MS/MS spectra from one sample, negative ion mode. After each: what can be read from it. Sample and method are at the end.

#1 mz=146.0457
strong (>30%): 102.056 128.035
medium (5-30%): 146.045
The ion is C5H8NO4-. Likely class: Carboxylic acids and derivatives. Elutes at 5.9 min. Collision energy 35.
Peaks: 102.056 C4H8NO2-; 128.035 C5H6NO3-; 146.045 C5H8NO4- precursor

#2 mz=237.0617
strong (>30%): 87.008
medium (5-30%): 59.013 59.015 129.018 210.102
The ion is C8H13O8-. Elutes at 5.9 min. Collision energy 35.
Chance of each structure for C8H14O8 [M-H]-: 3-Deoxy-manno-oct-2-ulosonic acid, O=C(O)C1(O)CC(O)C(O)C(C(O)CO)O1 (0.31); O=C(O)C(=O)CC(O)C(O)C(O)C(O)CO (0.25); none of these (0.44)
Peaks: 59.013 C2H3O2-; 87.008 C3H3O3-; 129.018 C5H5O4-

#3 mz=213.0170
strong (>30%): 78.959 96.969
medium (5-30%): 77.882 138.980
C5H10O7P-; most likely C5H11O7P as [M-H]-. No structure assigned. Elutes at 5.9 min. Collision energy 35.
Chance of each structure for C5H11O7P [M-H]-: 1-deoxy-D-xylulose 5-phosphate, CC(=O)C(O)C(O)COP(=O)(O)O (0.30); [(2S)-2,5-dihydroxy-4-oxopentyl] dihydrogen phosphate, O=C(CO)CC(O)COP(=O)(O)O (0.19); none of these (0.51)
Peaks: 78.959 O3P-; 96.969 H2O4P-; 138.980 C2H4O5P-

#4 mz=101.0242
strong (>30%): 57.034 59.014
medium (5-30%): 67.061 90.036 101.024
The ion is C4H5O3-. Elutes at 6.0 min. Collision energy 35.
Peaks: 57.034 C3H5O-; 59.014 C2H3O2-; 101.024 C4H5O3- precursor

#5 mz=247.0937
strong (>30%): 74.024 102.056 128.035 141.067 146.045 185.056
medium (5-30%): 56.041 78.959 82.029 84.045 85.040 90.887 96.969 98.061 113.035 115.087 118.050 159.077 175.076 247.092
C9H15N2O6-; most likely C9H16N2O6 as [M-H]-. No structure assigned. Elutes at 6.0 min. Collision energy 35.
Chance of each structure for C9H16N2O6 [M-H]-: Thr-Glu, CC(O)C(N)C(=O)NC(CCC(=O)O)C(=O)O (0.18); Glu-Thr, CC(O)C(NC(=O)C(N)CCC(=O)O)C(=O)O (0.12); none of these (0.70)
Peaks: 74.024 C2H4NO2-; 82.029 C4H4NO-; 84.045 C4H6NO-; 85.040 C3H5N2O-; 98.061 C5H8NO-; 102.056 C4H8NO2-; 113.035 C4H5N2O2-; 115.087 C5H11N2O-; 118.050 C4H8NO3-; 128.035 C5H6NO3-; 141.067 C6H9N2O2-; 146.045 C5H8NO4-; 159.077 C6H11N2O3-; 185.056 C7H9N2O4-; 247.092 C9H15N2O6- precursor

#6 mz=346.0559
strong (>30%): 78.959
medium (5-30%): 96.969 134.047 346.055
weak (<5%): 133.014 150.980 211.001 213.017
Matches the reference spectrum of adenosine 5'-monophosphate. Formula C10H14N5O7P, ion [M-H]-, structure Nc1ncnc2c1ncn2C1OC(COP(=O)(O)O)C(O)C1O. Alternative with the same formula: 3'-AMP (Nc1ncnc2c1ncn2C1OC(CO)C(OP(=O)(O)O)C1O). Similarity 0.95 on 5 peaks. Elutes at 6.0 min. Collision energy 35.
Peaks: 78.959 O3P-; 96.969 H2O4P-; 134.047 C5H4N5-; 150.980 C3H4O5P-; 346.055 C10H13N5O7P- precursor

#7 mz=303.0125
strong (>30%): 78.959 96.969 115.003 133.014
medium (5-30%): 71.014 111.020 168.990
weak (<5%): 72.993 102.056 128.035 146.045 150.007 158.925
The ion is C7H12O11P-. Elutes at 6.0 min. Collision energy 35.
Peaks: 71.014 C3H3O2-; 78.959 O3P-; 96.969 H2O4P-; 115.003 C4H3O4-; 133.014 C4H5O5-; 168.990 C3H6O6P-

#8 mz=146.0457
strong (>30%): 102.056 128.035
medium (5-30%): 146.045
The ion is C5H8NO4-. Elutes at 6.1 min. Collision energy 35.
Peaks: 102.056 C4H8NO2-; 128.035 C5H6NO3-; 146.045 C5H8NO4- precursor

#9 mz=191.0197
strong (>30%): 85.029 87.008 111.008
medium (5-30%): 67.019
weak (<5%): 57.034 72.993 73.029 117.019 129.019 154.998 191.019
Putatively Citric acid (C6H8O7, [M-H]-): O=C(O)CC(O)(CC(=O)O)C(=O)O Regioisomers cannot be ruled out by MS2. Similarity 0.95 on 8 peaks. Elutes at 6.1 min. Collision energy 35.
Peaks: 57.034 C3H5O-; 67.019 C4H3O-; 85.029 C4H5O2-; 87.008 C3H3O3-; 111.008 C5H3O3-; 129.019 C5H5O4-; 191.019 C6H7O7- precursor

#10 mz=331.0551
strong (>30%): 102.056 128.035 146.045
The ion is C8H16N2O10P-. This ion alone may not settle the call. Elutes at 6.1 min. Collision energy 35.
Peaks: 102.056 C4H8NO2-; 128.035 C5H6NO3-; 146.045 C5H8NO4-

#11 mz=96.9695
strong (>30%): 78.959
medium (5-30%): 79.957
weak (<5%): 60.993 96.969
The ion is H2O4P-. Possibly formed in the source. Elutes at 6.1 min. Collision energy 35.
Peaks: 78.959 O3P-; 96.969 H2O4P- precursor

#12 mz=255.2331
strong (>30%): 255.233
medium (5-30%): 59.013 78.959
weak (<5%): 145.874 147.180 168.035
The ion is C16H31O2-. Elutes at 6.1 min. Collision energy 35.
Chance of each structure for C16H32O2 [M-H]-: tetradecan-2-yl acetate, CCCCCCCCCCCCC(C)OC(C)=O (0.04); Tetradecyl acetate, CCCCCCCCCCCCCCOC(C)=O (0.04); tetradecan-6-yl acetate, CCCCCCCCC(CCCCC)OC(C)=O (0.03); tetradecan-7-yl acetate, CCCCCCCC(CCCCCC)OC(C)=O (0.03); none of these (0.86)
Peaks: 59.013 C2H3O2-; 255.233 C16H31O2- precursor

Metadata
Organism or sample type: Vibrio cholerae
Mass spectrometer: Thermo Fusion Orbitrap
Method: hilic neg
Material: bacterial cells
Strain: N16961 background
Run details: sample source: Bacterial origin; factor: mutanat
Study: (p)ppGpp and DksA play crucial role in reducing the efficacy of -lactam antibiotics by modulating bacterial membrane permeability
